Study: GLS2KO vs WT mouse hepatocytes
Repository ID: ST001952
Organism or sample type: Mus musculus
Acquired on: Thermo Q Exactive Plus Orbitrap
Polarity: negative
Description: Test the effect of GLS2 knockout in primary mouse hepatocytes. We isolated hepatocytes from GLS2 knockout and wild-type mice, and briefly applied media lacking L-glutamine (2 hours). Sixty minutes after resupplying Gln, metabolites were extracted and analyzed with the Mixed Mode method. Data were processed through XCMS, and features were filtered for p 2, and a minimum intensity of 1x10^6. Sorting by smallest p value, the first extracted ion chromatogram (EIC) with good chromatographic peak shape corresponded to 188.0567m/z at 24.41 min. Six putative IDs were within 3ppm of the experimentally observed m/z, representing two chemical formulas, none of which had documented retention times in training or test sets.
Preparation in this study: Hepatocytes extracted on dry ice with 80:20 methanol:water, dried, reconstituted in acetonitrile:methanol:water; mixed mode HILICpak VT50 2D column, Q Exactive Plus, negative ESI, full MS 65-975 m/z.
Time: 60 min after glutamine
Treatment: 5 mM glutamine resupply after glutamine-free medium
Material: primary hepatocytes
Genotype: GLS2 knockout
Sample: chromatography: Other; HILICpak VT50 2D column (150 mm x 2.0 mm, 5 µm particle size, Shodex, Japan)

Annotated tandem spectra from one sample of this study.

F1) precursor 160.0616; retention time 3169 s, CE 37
57.993 ... 57 [CNO2-],
59.014 ... 999 [C2H3O2-],
74.025 ... 373 [C2H4NO2- (loss of C4H6O2)],
85.030 ... 81 [C4H5O2- (loss of C2H5NO2)],
116.072 ... 89 [C5H10NO2- (loss of CO2)],
160.062 ... 84 [precursor]
Call: The ion is C6H10NO4-. Confidence 1.00.

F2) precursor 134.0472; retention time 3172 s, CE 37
71.082 ... 57,
71.086 ... 96,
72.981 ... 31,
92.026 ... 54 [C4H2N3- (loss of CH2N2)],
107.036 ... 414 [C4H3N4- (loss of HCN)],
134.047 ... 999 [precursor]
Call: The ion is C5H4N5-. Confidence 1.00.

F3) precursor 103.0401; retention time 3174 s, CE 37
59.014 ... 999 [C2H3O2- (loss of C2H4O)],
103.040 ... 144 [precursor]
Call: The ion is C4H7O3-. Confidence 1.00.

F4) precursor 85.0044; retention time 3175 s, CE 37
57.993 ... 74 [CNO2- (loss of HCN)],
73.015 ... 12,
73.018 ... 12,
85.004 ... 999 [precursor]
Call: C2HN2O2-; most likely C2H2N2O2 as [M-H]-. No structure assigned. Confidence 0.99.
Structure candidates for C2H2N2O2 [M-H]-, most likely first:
13% 1-cyano-N-hydroxyformamide, N#CC(=O)NO
11% 1,2,4-oxadiazol-3-one, O=c1nco[nH]1
5% 1,2,5-oxadiazol-3-one, Oc1cnon1 (in silico)
71% not listed

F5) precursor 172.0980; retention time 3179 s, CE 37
75.009 ... 49 [C2H3O3- (loss of C6H11N)],
102.056 ... 999 [C4H8NO2- (loss of C4H6O)]
Call: C8H14NO3-; most likely C8H15NO3 as [M-H]-. No structure assigned. Class: Carboxylic acids and derivatives. Confidence 0.98.

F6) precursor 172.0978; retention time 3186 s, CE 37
57.034 ... 42 [C3H5O-],
84.082 ... 348 [C5H10N- (loss of C3H4O3)],
85.029 ... 999 [C4H5O2- (loss of C4H9NO)],
86.061 ... 141 [C4H8NO- (loss of C4H6O2)],
172.098 ... 826 [precursor]
Call: C8H14NO3-; most likely C8H15NO3 as [M-H]-. No structure assigned. Confidence 0.99.
Structure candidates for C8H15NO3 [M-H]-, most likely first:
33% CC(C)(C(=O)O)N1CCOCC1
67% not listed

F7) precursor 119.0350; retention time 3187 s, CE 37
72.993 ... 841 [C2HO3- (loss of C2H6O)],
75.009 ... 713 [C2H3O3- (loss of C2H4O)],
112.964 ... 76,
119.036 ... 999 [precursor]
Call: The ion is C4H7O4-. Confidence 1.00.

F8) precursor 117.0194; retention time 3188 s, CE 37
67.935 ... 78,
73.030 ... 999 [C3H5O2- (loss of CO2)],
99.926 ... 343,
117.021 ... 797 [precursor]
Call: The ion is C4H5O4-. Confidence 1.00.

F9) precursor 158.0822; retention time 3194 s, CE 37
65.014 ... 147,
72.046 ... 999 [C3H6NO- (loss of C4H6O2)],
86.061 ... 252 [C4H8NO- (loss of C3H4O2)],
99.926 ... 376,
115.921 ... 604,
116.072 ... 172 [C5H10NO2- (loss of C2H2O)],
158.083 ... 264 [precursor]
Call: C7H12NO3-; most likely C7H13NO3 as [M-H]-. No structure assigned. Confidence 0.93.

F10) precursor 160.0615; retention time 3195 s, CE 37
59.014 ... 999 [C2H3O2-],
74.025 ... 392 [C2H4NO2- (loss of C4H6O2)],
85.030 ... 64 [C4H5O2- (loss of C2H5NO2)],
116.072 ... 188 [C5H10NO2- (loss of CO2)],
160.063 ... 75 [precursor]
Call: The ion is C6H10NO4-. Confidence 1.00.

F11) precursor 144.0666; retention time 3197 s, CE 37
58.030 ... 999 [C2H4NO- (loss of C4H6O2)],
71.083 ... 611,
71.087 ... 535,
100.938 ... 140,
101.113 ... 185,
102.056 ... 728 [C4H8NO2- (loss of C2H2O)]
Call: C6H10NO3-; most likely C6H11NO3 as [M-H]-. No structure assigned. Confidence 0.99.
Structure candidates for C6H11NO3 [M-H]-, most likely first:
17% 4-acetamidobutanoate, CC(=O)NCCCC(=O)O
11% 3-acetamidobutanoic acid, CC(=O)NC(C)CC(=O)O
5% 2-acetamidobutanoic acid, CCC(NC(C)=O)C(=O)O
67% not listed

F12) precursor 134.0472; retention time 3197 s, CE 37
65.014 ... 27 [C3HN2- (loss of C2H3N3)],
92.026 ... 61 [C4H2N3- (loss of CH2N2)],
107.036 ... 360 [C4H3N4- (loss of HCN)],
134.047 ... 999 [precursor]
Call: The ion is C5H4N5-. Confidence 1.00.

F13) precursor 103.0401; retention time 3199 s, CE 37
59.014 ... 999 [C2H3O2- (loss of C2H4O)],
103.040 ... 127 [precursor]
Call: The ion is C4H7O3-. Confidence 1.00.

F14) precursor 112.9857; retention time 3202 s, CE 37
68.996 ... 999 [CF3- (loss of CO2)],
71.920 ... 57
Call: The ion is C2F3O2-. Class: Carboxylic acids and derivatives. Possibly formed in the source. Confidence 0.98.

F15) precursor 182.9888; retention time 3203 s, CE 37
68.996 ... 796 [CF3-],
112.986 ... 999 [C2F3O2- (loss of CHF3)]
Call: The ion is C3HF6O2-. Confidence 0.96.

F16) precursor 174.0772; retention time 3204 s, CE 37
75.009 ... 48 [C2H3O3- (loss of C5H9NO)],
102.056 ... 999 [C4H8NO2- (loss of C3H4O2)]
Call: C7H12NO4-; most likely C7H13NO4 as [M-H]-. No structure assigned. Class: Carboxylic acids and derivatives. Confidence 0.98.

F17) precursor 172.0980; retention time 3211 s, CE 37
57.034 ... 69 [C3H5O-],
84.082 ... 330 [C5H10N- (loss of C3H4O3)],
85.030 ... 999 [C4H5O2- (loss of C4H9NO)],
86.061 ... 113 [C4H8NO- (loss of C4H6O2)],
172.098 ... 971 [precursor]
Call: C8H14NO3-; most likely C8H15NO3 as [M-H]-. No structure assigned. Confidence 0.99.
Structure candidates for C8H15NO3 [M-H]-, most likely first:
33% CC(C)(C(=O)O)N1CCOCC1
67% not listed

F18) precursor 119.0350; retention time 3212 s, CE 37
65.014 ... 146,
72.993 ... 852 [C2HO3- (loss of C2H6O)],
75.009 ... 536 [C2H3O3- (loss of C2H4O)],
119.036 ... 999 [precursor]
Call: The ion is C4H7O4-. Confidence 1.00.

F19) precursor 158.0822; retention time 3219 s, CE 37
72.045 ... 999 [C3H6NO- (loss of C4H6O2)],
86.061 ... 215 [C4H8NO- (loss of C3H4O2)],
99.926 ... 160,
115.921 ... 359,
142.923 ... 126,
158.083 ... 251 [precursor]
Call: C7H12NO3-; most likely C7H13NO3 as [M-H]-. No structure assigned. Confidence 0.92.

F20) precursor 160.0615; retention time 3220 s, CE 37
59.014 ... 999 [C2H3O2-],
74.025 ... 296 [C2H4NO2- (loss of C4H6O2)],
85.030 ... 64 [C4H5O2- (loss of C2H5NO2)],
116.072 ... 243 [C5H10NO2- (loss of CO2)],
160.062 ... 71 [precursor]
Call: The ion is C6H10NO4-. Confidence 1.00.

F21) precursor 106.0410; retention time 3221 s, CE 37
66.035 ... 264 [C4H4N- (loss of CN2)],
72.066 ... 177,
90.010 ... 999 [C4N3- (loss of CH4)],
100.994 ... 210
Call: The ion is C5H4N3-. Confidence 0.98.

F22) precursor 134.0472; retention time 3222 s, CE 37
71.082 ... 154,
91.129 ... 33,
92.026 ... 66 [C4H2N3- (loss of CH2N2)],
107.036 ... 356 [C4H3N4- (loss of HCN)],
128.884 ... 35,
134.047 ... 999 [precursor]
Call: The ion is C5H4N5-. Confidence 1.00.

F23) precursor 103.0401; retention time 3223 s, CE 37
59.014 ... 999 [C2H3O2- (loss of C2H4O)],
103.040 ... 55 [precursor]
Call: The ion is C4H7O3-. Confidence 1.00.

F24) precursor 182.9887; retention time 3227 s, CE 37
68.996 ... 719 [CF3-],
112.986 ... 999 [C2F3O2- (loss of CHF3)]
Call: The ion is C3HF6O2-. Confidence 0.92.

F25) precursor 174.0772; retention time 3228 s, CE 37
75.009 ... 57 [C2H3O3- (loss of C5H9NO)],
102.056 ... 999 [C4H8NO2- (loss of C3H4O2)]
Call: C7H12NO4-; most likely C7H13NO4 as [M-H]-. No structure assigned. Class: Carboxylic acids and derivatives. Confidence 0.98.
